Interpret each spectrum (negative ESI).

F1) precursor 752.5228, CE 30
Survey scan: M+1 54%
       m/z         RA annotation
  752.5252         70 C42H75NO8P- (precursor)
  512.6529         53
  481.2830         51
  320.9101         48
  304.2350         63
  303.2325       1000 C20H31O2-
  269.2481        425 C17H33O2-
  267.2339        112 C17H31O2-
  196.0373         46 C5H11NO5P-
-> Fragments are those of a phosphatidylethanolamine. Mass fits PE 17:0_20:4, C42H76NO8P, as [M-H]-. Retention 705 s.

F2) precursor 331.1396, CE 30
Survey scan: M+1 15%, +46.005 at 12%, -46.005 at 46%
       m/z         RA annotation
  271.1192        132 C13H19O6- (C2H4O2 lost)
   87.0091        117  C3H3O3-
   59.0138       1000  C2H3O2-
   57.0346         75   C3H5O-
-> Composition C15H23O8-; not identified further. Retention 706 s.

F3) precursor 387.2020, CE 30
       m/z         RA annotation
  387.2029        302 C19H31O8- (precursor)
  234.0571        166
  143.0719        197 C7H11O3-
   99.0451        221  C5H7O2-
   87.0085        198  C3H3O3-
   81.0343        162   C5H5O-
   59.0138       1000  C2H3O2-
   52.9180        142
-> Composition C19H31O8-; not identified further. Retention 708 s.

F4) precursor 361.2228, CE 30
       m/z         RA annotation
  121.0483        152
   81.0851        143
   73.0298        155  C3H5O2-
   59.0138       1000  C2H3O2-
   57.0345        248   C3H5O-
-> Composition C18H33O7-; not identified further. Retention 710 s.

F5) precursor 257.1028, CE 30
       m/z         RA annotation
  257.1040       1000 C12H17O6- (precursor)
  215.0922        469 C10H15O5- (C2H2O lost)
  197.0831        431
  155.0714        696 C8H11O3-
  153.0926        738 C9H13O2-
  137.0607        447  C8H9O2-
   87.0090        573  C3H3O3-
   73.0298        448  C3H5O2-
   59.0140        596  C2H3O2-
   57.0345        704   C3H5O-
-> Composition C12H17O6-; not identified further. Retention 709 s.

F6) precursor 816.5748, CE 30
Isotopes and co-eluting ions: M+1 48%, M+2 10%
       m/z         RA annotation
  743.5416         68
  742.5369        292
  635.7443         36
  565.5035         45
  488.3607         38
  295.2640        199 C19H35O2-
  283.2623         34
  279.2336         55 C18H31O2-
  267.2704         42
  267.2330       1000 C17H31O2-
  239.2015        101 C15H27O2-
  188.1739         38
-> PC 17:1_17:1, C42H80NO8P, [M+CH3COO]-; phosphatidylcholine by its class-specific fragments. Retention 706 s.

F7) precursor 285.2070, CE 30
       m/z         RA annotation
  285.2074       1000 C16H29O4- (precursor)
   87.0092        304  C3H3O3-
   60.9334        229
   59.0139        982  C2H3O2-
-> Composition C16H29O4-; not identified further. Retention 708 s.

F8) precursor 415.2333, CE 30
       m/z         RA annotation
  122.0421        120
   87.0087        281  C3H3O3-
   62.9976        145
   59.0138       1000  C2H3O2-
   57.0346        164   C3H5O-
-> Composition C21H35O8-; not identified further. Retention 708 s.

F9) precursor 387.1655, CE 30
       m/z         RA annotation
  134.8829        162
  116.0681        152
   99.0452        160  C5H7O2-
   87.0087        192  C3H3O3-
   67.9425        154
   59.0137       1000  C2H3O2-
-> Composition C18H27O9-; not identified further. Retention 707 s.

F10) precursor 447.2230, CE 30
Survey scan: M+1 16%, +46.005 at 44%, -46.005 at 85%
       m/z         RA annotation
  174.1802        350
  113.0607        412  C6H9O2-
   73.0299        369  C3H5O2-
   64.8913        304
   59.0140       1000  C2H3O2-
   57.0351        364   C3H5O-
-> Composition C21H35O10-; not identified further. Retention 706 s.

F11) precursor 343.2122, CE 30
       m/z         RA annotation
  272.2584        201
  197.8853        220
   87.0088        331  C3H3O3-
   59.0138       1000  C2H3O2-
   57.0343        260   C3H5O-
-> Composition C18H31O6-; not identified further. Retention 705 s.

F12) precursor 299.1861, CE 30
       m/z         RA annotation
  299.1879        789 C16H27O5- (precursor)
   87.0088        735  C3H3O3-
   59.0140       1000  C2H3O2-
   57.0347        372   C3H5O-
-> Composition C16H27O5-; not identified further. Retention 708 s.

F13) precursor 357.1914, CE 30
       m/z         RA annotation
  143.0718        294 C7H11O3-
  122.8467        175
   97.0653        190   C6H9O-
   87.0089        471  C3H3O3-
   59.0139       1000  C2H3O2-
   54.9289        176
-> Composition C18H29O7-; not identified further. Retention 708 s.

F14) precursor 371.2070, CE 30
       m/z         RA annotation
  371.2086        242 C19H31O7- (precursor)
  149.9441        209
  113.0612        287  C6H9O2-
   87.0090        225  C3H3O3-
   66.0125        176
   59.0137       1000  C2H3O2-
-> Composition C19H31O7-; not identified further. Retention 709 s.

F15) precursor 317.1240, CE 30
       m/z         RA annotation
  164.8219        164
  104.9166        153
   99.0450        714  C5H7O2-
   87.0090        370  C3H3O3-
   77.0281        154
   59.0139       1000  C2H3O2-
   57.0345        266   C3H5O-
-> Composition C14H21O8-; not identified further. Retention 707 s.

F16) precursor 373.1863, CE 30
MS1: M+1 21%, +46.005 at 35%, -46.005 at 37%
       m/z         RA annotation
  137.0375        137
   99.0459        141  C5H7O2-
   87.0087        226  C3H3O3-
   59.0137       1000  C2H3O2-
-> Composition C18H29O8-; not identified further. Retention 708 s.

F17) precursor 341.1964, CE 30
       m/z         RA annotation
  110.0505        458
  101.8771        544
   87.0090        573  C3H3O3-
   59.0139       1000  C2H3O2-
-> Composition C18H29O6-; not identified further. Retention 707 s.

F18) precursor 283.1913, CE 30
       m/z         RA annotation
  283.1941       1000 C16H27O4- (precursor)
  239.2033        307
   99.0451        571  C5H7O2-
   83.0502        458   C5H7O-
   81.9845        280
   81.0342        296   C5H5O-
   65.0501        284
   59.0139        334  C2H3O2-
   57.0345        449   C3H5O-
-> Composition C16H27O4-; not identified further. Retention 707 s.

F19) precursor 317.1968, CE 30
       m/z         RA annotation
  317.1995        242 C16H29O6- (precursor)
  295.9732        106
  257.1402        151 C13H21O5- (C3H8O lost)
  257.1033        129
  235.9754        217
  143.0717        129 C7H11O3-
  127.0762        116 C7H11O2-
  113.0605        242  C6H9O2-
   99.0449        529  C5H7O2-
   87.0090        438  C3H3O3-
   59.0138       1000  C2H3O2-
   57.0345        137   C3H5O-
-> Composition C16H29O6-; not identified further. Retention 705 s.

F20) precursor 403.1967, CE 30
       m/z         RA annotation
  113.0609        161  C6H9O2-
   99.0454        157  C5H7O2-
   97.0664        134   C6H9O-
   73.0295        175  C3H5O2-
   59.0138       1000  C2H3O2-
   57.0345        222   C3H5O-
-> Composition C19H31O9-; not identified further. Retention 707 s.

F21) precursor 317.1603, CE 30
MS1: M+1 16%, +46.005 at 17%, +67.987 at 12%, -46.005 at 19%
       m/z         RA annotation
  317.1603        273 C15H25O7- (precursor)
  257.1079        128
  143.0715        197 C7H11O3-
  113.0610        215  C6H9O2-
   99.0451        620  C5H7O2-
   87.0081        269  C3H3O3-
   73.8830        125
   59.0138       1000  C2H3O2-
   57.0345        169   C3H5O-
-> Composition C15H25O7-; not identified further. Retention 707 s.

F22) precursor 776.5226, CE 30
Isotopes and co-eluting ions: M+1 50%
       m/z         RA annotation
  333.6511        172
  303.2248        345
  302.2217       1000
  301.2169        799 C20H29O2-
  297.2728        422
  296.2685        631
  295.2652        539
  269.2512        200
  257.2267        188  C19H29-
  255.2347        184
  140.0128        173 C2H7NO4P-
-> Level 3: PE 19:1_20:5 | C44H76NO8P | [M-H]-. Retention 706 s.

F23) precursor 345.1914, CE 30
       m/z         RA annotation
  209.7856        138
  113.0609        245  C6H9O2-
  101.9974        136
   97.0666        139   C6H9O-
   87.0451        142  C4H7O2-
   87.0091        345  C3H3O3-
   76.8872        137
   59.0137       1000  C2H3O2-
-> Composition C17H29O7-; not identified further. Retention 709 s.

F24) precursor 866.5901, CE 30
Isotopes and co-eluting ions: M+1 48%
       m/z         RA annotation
  792.5537        288 C45H79NO8P- (C3H6O2 lost)
  508.3425         94
  302.2213         78
  301.2175       1000 C20H29O2-
  284.2671         31
  283.3016         47
  283.2643        637 C18H35O2-
  257.2277        160  C19H29-
  224.0702         71 C7H15NO5P-
  168.0438         82 C4H11NO4P-
-> PC 18:0_20:5, C46H82NO8P, [M+CH3COO]-; phosphatidylcholine by its class-specific fragments. Chain lengths come from the fragments; sn-positions and double-bond positions are open. Retention 708 s.

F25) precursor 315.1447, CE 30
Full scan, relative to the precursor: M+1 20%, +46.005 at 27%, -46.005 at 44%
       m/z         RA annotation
  315.1442        258 C15H23O7- (precursor)
  211.1334        130 C12H19O3-
   99.0458        119  C5H7O2-
   89.0245        150  C3H5O3-
   87.0085        265  C3H3O3-
   59.0138       1000  C2H3O2-
-> Composition C15H23O7-; not identified further. Retention 708 s.

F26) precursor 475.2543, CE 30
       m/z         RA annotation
  307.3039        198
  113.0608        246  C6H9O2-
   97.0659        237   C6H9O-
   87.0085        212  C3H3O3-
   59.0138       1000  C2H3O2-
   57.0348        329   C3H5O-
-> Composition C23H39O10-; not identified further. Retention 708 s.

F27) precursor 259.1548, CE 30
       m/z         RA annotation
  259.1561        536 C13H23O5- (precursor)
  143.0713        196 C7H11O3-
  111.0816        249  C7H11O-
   99.0456        265  C5H7O2-
   87.0087       1000  C3H3O3-
   59.0138        814  C2H3O2-
-> Composition C13H23O5-; not identified further. Retention 709 s.

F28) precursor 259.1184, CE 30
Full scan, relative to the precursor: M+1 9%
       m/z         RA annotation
  259.1192       1000 C12H19O6- (precursor)
  215.0939        156
  143.0713        285 C7H11O3-
  116.0235        130
  111.0814        177  C7H11O-
   99.0450        195  C5H7O2-
   87.0087        997  C3H3O3-
   73.0295        215  C3H5O2-
   69.0076        119
   59.0139        626  C2H3O2-
   57.0346        170   C3H5O-
-> Composition C12H19O6-; not identified further. Retention 706 s.

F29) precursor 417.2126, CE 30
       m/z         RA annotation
  370.6912         95
  357.1990        121
  255.7718         87
  113.0607        107  C6H9O2-
   97.0662        148   C6H9O-
   95.1135         87
   87.0087        125  C3H3O3-
   59.0138       1000  C2H3O2-
-> Composition C20H33O9-; not identified further. Retention 709 s.

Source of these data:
Organism or sample type: Caenorhabditis elegans
MS platform: Thermo Orbitrap ID-X Tribrid
This injection: method: negative mode lipidomics, C18; time: day 1 adult; material: whole worms (day 1 adults); medium: NGM plates with OP50, 51 mM NaCl; genotype: osm-8(dr170) mutant; sample source: C.Elegans tissue
Dataset: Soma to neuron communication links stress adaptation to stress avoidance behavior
